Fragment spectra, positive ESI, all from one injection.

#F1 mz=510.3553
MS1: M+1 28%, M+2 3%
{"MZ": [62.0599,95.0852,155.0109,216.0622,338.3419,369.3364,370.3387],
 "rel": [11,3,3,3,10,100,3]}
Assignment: Lipid: LPE 20:0 (C25H52NO7P, [M+H]+). Branching and the place of the chain on the backbone are not determined. RT 5.1 min. CE 30.
Peaks: m/z 369.3364 C23H45O3+; m/z 338.3419 C22H44NO+; m/z 62.0599 C2H8NO+

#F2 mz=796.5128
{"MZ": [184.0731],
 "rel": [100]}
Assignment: Composition C43H75NO10P+; not identified further. RT 5.3 min. CE 30.
Possible structures for C43H75NO10P [M]+ (probability): CCCc1cc(C)c(CCCCCCCCC(=O)OCC(COP(=O)(O)OCC[N+](C)(C)C)OC(=O)CCCCCCCCc2oc(CCC)c(C)c2C)o1 (in silico) (0.06); CCCc1cc(C)c(CCCCCCCCC(=O)OC(COC(=O)CCCCCCCCc2oc(CCC)c(C)c2C)COP(=O)(O)OCC[N+](C)(C)C)o1 (in silico) (0.05); not listed (0.89)
Peaks: m/z 184.0731 C5H15NO4P+

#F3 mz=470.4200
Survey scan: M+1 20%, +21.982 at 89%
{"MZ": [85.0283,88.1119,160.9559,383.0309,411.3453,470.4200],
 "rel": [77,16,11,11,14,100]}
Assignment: Composition C28H56NO4+; not identified further. RT 5.3 min. CE 30.
Peaks: m/z 470.4200 C28H56NO4+ (precursor); m/z 411.3453 C25H47O4+; m/z 88.1119 C5H14N+; m/z 85.0283 C4H5O2+

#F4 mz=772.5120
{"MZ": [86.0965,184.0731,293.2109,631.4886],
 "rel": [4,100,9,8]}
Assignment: Composition C41H75NO10P+; not identified further. RT 5.3 min. CE 30.
Peaks: m/z 293.2109 C18H29O3+; m/z 184.0731 C5H15NO4P+

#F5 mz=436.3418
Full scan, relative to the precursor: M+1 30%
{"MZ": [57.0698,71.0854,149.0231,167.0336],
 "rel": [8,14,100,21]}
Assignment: Ion C26H46NO4+, likely [M+NH4]+ of C26H42O4; structure open. RT 5.3 min. CE 30.
Peaks: m/z 167.0336 C8H7O4+; m/z 149.0231 C8H5O3+; m/z 71.0854 C5H11+; m/z 57.0698 C4H9+

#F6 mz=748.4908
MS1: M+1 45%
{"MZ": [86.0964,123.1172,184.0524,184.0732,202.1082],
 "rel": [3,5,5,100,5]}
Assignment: Fragments are those of a phosphatidylcholine. Mass fits PC 34:7, C42H70NO8P, as [M+H]+. RT 5.3 min. CE 30.
Peaks: m/z 184.0732 C5H15NO4P+; m/z 123.1172 C9H15+

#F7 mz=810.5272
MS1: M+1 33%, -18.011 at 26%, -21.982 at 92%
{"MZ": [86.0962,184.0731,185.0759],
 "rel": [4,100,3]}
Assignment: Composition C44H77NO10P+; not identified further. RT 5.4 min. CE 30.
Possible structures (probability): CCCCCCCCCCCCCCCC(=O)OCC(COP(=O)([O-])OCC[N+](C)(C)C)OC(=O)CCCC=CCC1C=CC(=O)C1=CC1OC1CCCCC as [M+H]+ (0.10); CCCCCC(=O)C=CC=CCCCCCCCC(=O)OCC(COP(=O)(O)OCC[N+](C)(C)C)OC(=O)CCCCCCCCc1oc(CCC)c(C)c1C as [M+H]+ (0.09); CCC=CCC(O)C=CC=CCCCCCCCC(=O)OC(COC(=O)CCCCCCCCc1oc(CCC)c(C)c1C)COP(=O)(O)OCC[N+](C)(C)C as [M+H]+ (0.07); CCC=CCC=CC=CC(O)CCCCCCCC(=O)OC(COC(=O)CCCCCCCCc1oc(CCC)c(C)c1C)COP(=O)(O)OCC[N+](C)(C)C as [M+H]+ (0.07); CCCCCC=CC=CC(=O)CCCCCCCC(=O)OCC(COP(=O)(O)OCC[N+](C)(C)C)OC(=O)CCCCCCCCc1oc(CCC)c(C)c1C as [M+H]+ (0.07); not listed (0.60)
Peaks: m/z 184.0731 C5H15NO4P+

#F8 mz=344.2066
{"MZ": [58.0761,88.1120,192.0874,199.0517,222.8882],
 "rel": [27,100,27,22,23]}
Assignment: Composition C17H30NO6+; not identified further. This ion alone may not settle the call. RT 5.4 min. CE 30.
Peaks: m/z 88.1120 C5H14N+

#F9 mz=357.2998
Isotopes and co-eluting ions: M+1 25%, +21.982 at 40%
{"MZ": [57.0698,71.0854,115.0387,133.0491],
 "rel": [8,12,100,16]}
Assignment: Ion C21H41O4+, likely [M+H]+ of C21H40O4; structure open. RT 5.4 min. CE 30.
Possible structures for C21H40O4 [M+H]+ (probability): bis(2-ethylhexyl) pentanedioate, CCCCC(CC)COC(=O)CCCC(=O)OCC(CC)CCCC (0.14); bis(2-ethylhexyl) 2-methylbutanedioate, CCCCC(CC)COC(=O)CC(C)C(=O)OCC(CC)CCCC (0.03); not listed (0.83)
Peaks: m/z 133.0491 C5H9O4+; m/z 115.0387 C5H7O3+; m/z 71.0854 C5H11+; m/z 57.0698 C4H9+

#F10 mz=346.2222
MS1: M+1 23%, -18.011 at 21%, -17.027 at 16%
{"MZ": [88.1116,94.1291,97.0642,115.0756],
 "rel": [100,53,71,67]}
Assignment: Composition C17H32NO6+; not identified further. RT 5.5 min. CE 30.
Peaks: m/z 115.0756 C6H11O2+; m/z 97.0642 C6H9O+; m/z 88.1116 C5H14N+

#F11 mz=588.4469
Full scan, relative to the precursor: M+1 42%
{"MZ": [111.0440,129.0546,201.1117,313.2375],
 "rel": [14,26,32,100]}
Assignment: Ion C32H62NO8+, likely [M+NH4]+ of C32H58O8; structure open. RT 5.5 min. CE 30.
Peaks: m/z 313.2375 C18H33O4+; m/z 201.1117 C10H17O4+; m/z 129.0546 C6H9O3+; m/z 111.0440 C6H7O2+

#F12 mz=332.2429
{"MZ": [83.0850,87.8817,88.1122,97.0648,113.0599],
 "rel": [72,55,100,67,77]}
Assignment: Composition C17H34NO5+; not identified further. RT 5.5 min. CE 30.
Peaks: m/z 113.0599 C6H9O2+; m/z 97.0648 C6H9O+; m/z 88.1122 C5H14N+; m/z 83.0850 C6H11+

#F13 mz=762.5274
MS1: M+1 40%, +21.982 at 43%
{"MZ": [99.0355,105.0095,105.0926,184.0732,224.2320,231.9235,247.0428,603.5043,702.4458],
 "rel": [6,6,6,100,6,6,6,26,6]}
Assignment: Composition C40H77NO10P+; not identified further. RT 5.5 min. CE 30.
Peaks: m/z 184.0732 C5H15NO4P+

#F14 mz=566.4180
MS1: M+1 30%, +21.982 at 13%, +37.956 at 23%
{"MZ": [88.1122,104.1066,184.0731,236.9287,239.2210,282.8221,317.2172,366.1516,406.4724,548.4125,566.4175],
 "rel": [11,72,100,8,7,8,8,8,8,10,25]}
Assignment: lysophosphatidylcholine; LPC 21:0; C29H60NO7P; [M+H]+. RT 5.6 min. CE 30.
Peaks: m/z 566.4175 C29H61NO7P+ (precursor); m/z 184.0731 C5H15NO4P+; m/z 104.1066 C5H14NO+; m/z 88.1122 C5H14N+

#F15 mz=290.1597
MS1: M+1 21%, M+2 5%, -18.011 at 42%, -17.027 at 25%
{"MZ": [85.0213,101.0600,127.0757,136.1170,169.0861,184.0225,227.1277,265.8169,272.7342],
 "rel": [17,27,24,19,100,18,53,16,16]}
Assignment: Composition C13H24NO6+; not identified further. RT 5.6 min. CE 30.
Peaks: m/z 227.1277 C12H19O4+; m/z 169.0861 C9H13O3+; m/z 127.0757 C7H11O2+; m/z 101.0600 C5H9O2+

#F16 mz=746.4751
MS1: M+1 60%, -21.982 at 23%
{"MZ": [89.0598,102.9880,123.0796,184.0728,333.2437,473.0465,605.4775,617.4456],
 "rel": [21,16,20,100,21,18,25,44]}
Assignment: Level 3: PC 34:8 | C42H68NO8P | [M+H]+. Only the total of carbons and double bonds is known. RT 5.6 min. CE 30.
Peaks: m/z 333.2437 C24H31N+•; m/z 184.0728 C5H15NO4P+; m/z 123.0796 C8H11O+

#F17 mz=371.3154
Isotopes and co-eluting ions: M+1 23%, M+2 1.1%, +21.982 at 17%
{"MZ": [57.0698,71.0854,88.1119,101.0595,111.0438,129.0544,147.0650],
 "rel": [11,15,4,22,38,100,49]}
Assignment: [M+H]+ of Di(2-ethylhexyl) adipate (C22H42O4); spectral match. CCCCC(CC)COC(=O)CCCCC(=O)OCC(CC)CCCC. RT 5.6 min. CE 30.
Peaks: m/z 147.0650 C6H11O4+; m/z 129.0544 C6H9O3+; m/z 111.0438 C6H7O2+; m/z 101.0595 C5H9O2+; m/z 71.0854 C5H11+; m/z 57.0698 C4H9+ (piece *CCCC)

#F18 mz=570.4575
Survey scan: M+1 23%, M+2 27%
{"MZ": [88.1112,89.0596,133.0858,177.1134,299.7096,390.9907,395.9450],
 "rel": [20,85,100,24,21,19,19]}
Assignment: Ion C29H64NO9+, likely [M+NH4]+ of C29H60O9; structure open. RT 5.7 min. CE 30.
Possible structures for C29H60O9 [M+NH4]+ (probability): CCCCCCCCCCCC(C)OCCOCCOCCOCCOCCOCCOCCOCCO (0.26); CCCCCCCCCCCCCOCCOCCOCCOCCOCCOCCOCCOCCO (0.14); CCCCCCCCCCC(CC)OCCOCCOCCOCCOCCOCCOCCOCCO (in silico) (0.04); CCCCCCC(CCCCCC)OCCOCCOCCOCCOCCOCCOCCOCCO (in silico) (0.03); not listed (0.53)
Peaks: m/z 133.0858 C6H13O3+; m/z 89.0596 C4H9O2+

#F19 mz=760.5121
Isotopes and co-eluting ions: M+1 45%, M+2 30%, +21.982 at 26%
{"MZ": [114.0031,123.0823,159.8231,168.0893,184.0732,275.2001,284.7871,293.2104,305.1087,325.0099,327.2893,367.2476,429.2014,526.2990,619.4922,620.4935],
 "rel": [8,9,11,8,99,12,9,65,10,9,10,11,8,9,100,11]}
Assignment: Composition C40H75NO10P+; not identified further. RT 5.7 min. CE 30.
Peaks: m/z 619.4922 C38H67O6+; m/z 367.2476 C21H35O5+; m/z 327.2893 C20H39O3+; m/z 293.2104 C18H29O3+; m/z 275.2001 C18H27O2+; m/z 184.0732 C5H15NO4P+

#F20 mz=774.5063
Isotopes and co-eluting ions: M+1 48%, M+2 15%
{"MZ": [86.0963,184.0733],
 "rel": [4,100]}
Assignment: Ion C44H73NO8P+, likely [M+H]+ of C44H72NO8P; structure open. RT 5.7 min. CE 30.
Peaks: m/z 184.0733 C5H15NO4P+

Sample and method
Source: Caenorhabditis elegans
Acquired on: Thermo Orbitrap ID-X Tribrid
Run details: method: positive mode lipidomics, C18; material: whole worms (day 1 adults); genotype: wild type; medium: NGM plates with OP50, 51 mM NaCl; time: day 1 adult; chromatography: Reversed phase; Thermo Accucore Vanquish C18+ UHPLC (100 x 2.1mm, 1.5um)
Data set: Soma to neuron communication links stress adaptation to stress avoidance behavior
